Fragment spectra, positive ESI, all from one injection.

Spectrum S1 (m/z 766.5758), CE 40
(67.0547, 3) C5H7+
(70.0668, 1)
(86.0970, 7) C5H12N+
(93.0699, 2) C7H9+
(95.0859, 2) C7H11+
(125.0000, 2) C2H6O4P+
(184.0738, 5) C5H15NO4P+
(195.0025, 3)
(241.9661, 2)
(300.9456, 6)
(300.9889, 3)
(350.2700, 1) C21H36NO3+
(461.2652, 3)
(484.3257, 2)
(710.6302, 3)
(766.5797, 100) C44H81NO7P+ precursor
Annotation?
ether phosphatidylcholine; PC O-36:5; C44H80NO7P; [M+H]+. Only the total of carbons and double bonds is known. It comes off at 690 s.

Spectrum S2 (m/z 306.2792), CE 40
(55.0550, 5) C4H7+
(67.0549, 5) C5H7+
(69.0706, 4) C5H9+
(79.0548, 1) C6H7+
(81.0704, 5) C6H9+
(83.0861, 1) C6H11+
(85.0527, 1)
(86.0605, 1) C4H8NO+
(93.0703, 1) C7H9+
(95.0859, 3) C7H11+
(97.1018, 1) C7H13+
(98.0604, 9) C5H8NO+
(109.1014, 1) C8H13+
(112.0760, 1) C6H10NO+
(208.1688, 1)
(216.0278, 1)
(222.1858, 1) C14H24NO+
(306.2787, 100) C20H36NO+ precursor
Identity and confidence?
The ion is C20H36NO+. May be an in-source fragment. (p = 0.99). It comes off at 691 s.

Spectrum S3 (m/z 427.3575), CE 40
(55.0550, 22) C4H7+
(57.0706, 7) C4H9+
(69.0705, 22) C5H9+
(81.0704, 13) C6H9+
(83.0861, 38) C6H11+
(86.0969, 8)
(90.9770, 7)
(93.0705, 6) C7H9+
(95.0860, 10) C7H11+
(97.1013, 7) C7H13+
(107.0858, 7) C8H11+
(109.1015, 8) C8H13+
(213.7498, 14)
(339.2220, 6)
(381.2848, 6)
(399.2947, 16)
(409.3465, 6) C29H45O+
(427.3560, 100) C29H47O2+ precursor
Annotation?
The ion is best explained as C29H47O2+. It comes off at 692 s.

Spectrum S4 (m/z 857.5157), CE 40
(67.0549, 11) C5H7+
(69.0705, 3)
(71.0861, 4) C5H11+
(79.0549, 3)
(81.0705, 12) C6H9+
(83.0860, 3)
(95.0859, 10) C7H11+
(203.0519, 5)
(215.8952, 6)
(215.9219, 6)
(265.0077, 3)
(283.0191, 100) C6H13NaO9P+
(300.9675, 4)
(575.5029, 10)
(597.4871, 7)
(857.5049, 12)
Annotation?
Ion C43H79NaO13P+, likely [M+Na]+ of C43H79O13P; structure open. Class: Glycerophospholipids. (p = 0.97). It comes off at 693 s.

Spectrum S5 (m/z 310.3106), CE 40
(55.0549, 6) C4H7+
(57.0707, 10) C4H9+
(69.0706, 12) C5H9+
(71.0862, 6) C5H11+
(81.0704, 6) C6H9+
(83.0861, 8) C6H11+
(84.9603, 9)
(95.0861, 5) C7H11+
(97.1015, 8) C7H13+
(109.1016, 4) C8H13+
(121.1015, 4) C9H13+
(135.1171, 4) C10H15+
(158.9283, 6)
(232.9286, 10)
(275.2740, 6) C20H35+
(293.2845, 8) C20H37O+
(300.9714, 5)
(310.3098, 100) C20H40NO+ precursor
Which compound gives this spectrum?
The ion is C20H40NO+. (p = 0.91). It comes off at 693 s.

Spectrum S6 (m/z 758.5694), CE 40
(60.0816, 4)
(86.0969, 19) C5H12N+
(125.0000, 15) C2H6O4P+
(184.0733, 100) C5H15NO4P+
(758.5694, 4) C42H81NO8P+ precursor
Which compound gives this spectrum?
Fragments are those of a phosphatidylcholine. Mass fits PC 34:2, C42H80NO8P, as [M+H]+. Sum composition; the individual chains are not resolved. It comes off at 694 s.

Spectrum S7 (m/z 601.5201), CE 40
(55.0550, 18) C4H7+
(67.0550, 34) C5H7+
(69.0706, 16) C5H9+
(79.0548, 14) C6H7+
(81.0705, 38) C6H9+
(83.0862, 13) C6H11+
(91.0548, 6) C7H7+
(93.0704, 14) C7H9+
(95.0861, 38) C7H11+
(97.1017, 9) C7H13+
(107.0863, 10) C8H11+
(109.1017, 14) C8H13+
(121.1016, 11) C9H13+
(123.1173, 6) C9H15+
(135.1169, 7) C10H15+
(215.0375, 6)
(215.0644, 11)
(601.5200, 100) C39H69O4+ precursor
What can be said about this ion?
Ion C39H69O4+, likely [M+H-H2O]+ of C39H70O5; structure open. Class: Glycerolipids. (p = 0.90). It comes off at 694 s.

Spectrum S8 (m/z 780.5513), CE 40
(57.0706, 12) C4H9+
(67.0549, 20) C5H7+
(69.0705, 5) C5H9+
(71.0737, 13)
(71.0863, 9) C5H11+
(81.0705, 22) C6H9+
(83.0861, 6) C6H11+
(85.1017, 5) C6H13+
(86.0969, 68) C5H12N+
(95.0860, 21) C7H11+
(109.1016, 7) C8H13+
(146.9818, 100) C2H5NaO4P+
(184.0739, 18)
(300.9644, 10)
(575.5038, 9)
(597.4854, 54)
(721.4771, 59) C39H71NaO8P+
(780.5525, 64) C42H80NNaO8P+ precursor
Best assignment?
The ion is C42H80NNaO8P+. Class: Glycerophospholipids. (p = 0.96). It comes off at 696 s.

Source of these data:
Source: Triticum aestivum
Acquired on: Thermo Q Exactive HF-X Orbitrap
Extract: 80% methanol
Material: grain
Method: positive polarity, C18
Strain: Zhengmai 7698
This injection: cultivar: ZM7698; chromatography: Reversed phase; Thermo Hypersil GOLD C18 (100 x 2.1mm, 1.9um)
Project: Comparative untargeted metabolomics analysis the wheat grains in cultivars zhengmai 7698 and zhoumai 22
